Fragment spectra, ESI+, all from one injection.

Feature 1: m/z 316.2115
62.060 | 5 (C2H8NO+),
81.070 | 4 (C6H9+),
102.091 | 100 (C5H12NO+),
115.039 | 3,
123.117 | 29 (C9H15+),
128.107 | 3,
184.170 | 2,
316.212 | 25 (C16H30NO5+ (precursor))
Assignment: Ion C16H30NO5+, likely [M+H]+ of C16H29NO5; structure open. Likely class: Fatty Acyls. (p = 0.91). RT = 2.2 min.
Possible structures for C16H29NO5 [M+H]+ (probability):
COC(=O)CCC(=O)OCCN1C(C)(C)CC(O)CC1(C)C: 0.11
CC1(C)CC(OC(=O)CCCC(=O)O)CC(C)(C)N1CCO (in silico): 0.03
COC(=O)CCC(=O)OC1CC(C)(C)N(CCO)C(C)(C)C1 (in silico): 0.03
not listed: 0.83

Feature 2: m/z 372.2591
74.097 | 2,
87.044 | 4 (C4H7O2+),
89.060 | 100 (C4H9O2+),
133.086 | 86 (C6H13O3+),
177.112 | 15 (C8H17O4+),
201.201 | 2,
239.149 | 3,
254.136 | 2,
258.906 | 2,
327.201 | 16 (C14H31O8+ (loss of C2H7N))
Assignment: Ion C16H38NO8+, likely [M+NH4]+ of C16H34O8; structure open. (p = 0.93). RT = 2.3 min.
Possible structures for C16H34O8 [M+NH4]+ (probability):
CCOCCOCCOCCOCCOCCOCCOCCO: 0.20
not listed: 0.80

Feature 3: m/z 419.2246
78.909 | 2,
115.027 | 3,
116.149 | 2,
140.096 | 2,
151.073 | 13,
163.073 | 22 (C6H7N6+),
165.089 | 47 (C6H9N6+),
167.104 | 2,
176.920 | 2,
177.089 | 100,
179.104 | 5 (C7H11N6+),
181.083 | 3,
195.099 | 13 (C7H11N6O+),
197.115 | 3,
206.109 | 2,
207.099 | 46,
209.115 | 15 (C8H13N6O+),
211.094 | 3,
217.753 | 2,
239.125 | 4,
250.147 | 2,
250.790 | 3,
253.141 | 17,
283.151 | 3,
284.927 | 3,
288.224 | 2,
292.810 | 2,
308.183 | 2,
311.146 | 5,
339.209 | 3,
406.185 | 2,
417.422 | 2
Assignment: Formula C16H30N6O7 ([M+H]+), rings plus double bonds: 5. No structure assigned. RT = 4.3 min

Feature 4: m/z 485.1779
229.047 | 5 (C11H10NaO4+),
275.053 | 12 (C12H12NaO6+),
317.063 | 100,
337.160 | 3,
423.233 | 4,
443.168 | 4 (C22H28NaO8+ (loss of C2H2O)),
485.179 | 28 (C24H30NaO9+ (precursor))
Assignment: Ion C24H30NaO9+, likely [M+Na]+ of C24H30O9; structure open. (p = 0.91). RT = 6.9 min

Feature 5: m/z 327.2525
55.055 | 6 (C4H7+),
57.034 | 8 (C3H5O+),
57.070 | 100 (C4H9+),
63.057 | 10,
67.054 | 22 (C5H7+),
69.070 | 26 (C5H9+),
81.070 | 34 (C6H9+),
83.086 | 24 (C6H11+),
93.070 | 10 (C7H9+),
95.085 | 42 (C7H11+),
97.101 | 23 (C7H13+),
107.085 | 5,
109.101 | 59 (C8H13+),
111.080 | 6 (C7H11O+),
111.117 | 13 (C8H15+),
119.085 | 7,
121.101 | 10 (C9H13+),
123.117 | 16 (C9H15+),
127.112 | 100 (C8H15O+),
133.101 | 11,
135.117 | 8,
137.096 | 5 (C9H13O+),
137.132 | 9 (C10H17+),
147.117 | 8,
151.112 | 4 (C10H15O+),
151.148 | 6 (C11H19+),
155.143 | 4,
161.132 | 6,
165.127 | 4 (C11H17O+),
207.211 | 9,
217.195 | 19,
225.221 | 6,
235.205 | 8 (C16H27O+ (loss of C3H8O3)),
253.216 | 5 (C16H29O2+ (loss of C3H6O2)),
271.226 | 7 (C16H31O3+ (loss of C3H4O)),
327.252 | 17 (C19H35O4+ (precursor))
Assignment: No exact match. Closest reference: MG 14:0 ([M+H-H2O]+ 285.2424), shifted by +42.0106 (+C2H2O). Ion formula C19H35O4+. Treat the relationship as a lead only. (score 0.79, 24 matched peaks). RT = 9.0 min

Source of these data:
Organism or sample type: Methanobacterium
Acquired on: Q-Exactive
Study design: Untargeted LC-MS/MS natural product screening of a methane-producing archaeon (Methanobacterium). Wild type, a 15N-labelled wild type and a knockout strain were each run in duplicate.
Treatment: 15N labelling
Genotype: wild type
Method: Q-Exactive, MS2 high resolution
Dataset: Methanobacter - Natural Product screen
Tags: Natural Products, Screening, Methane Bacteria, Metabolomics
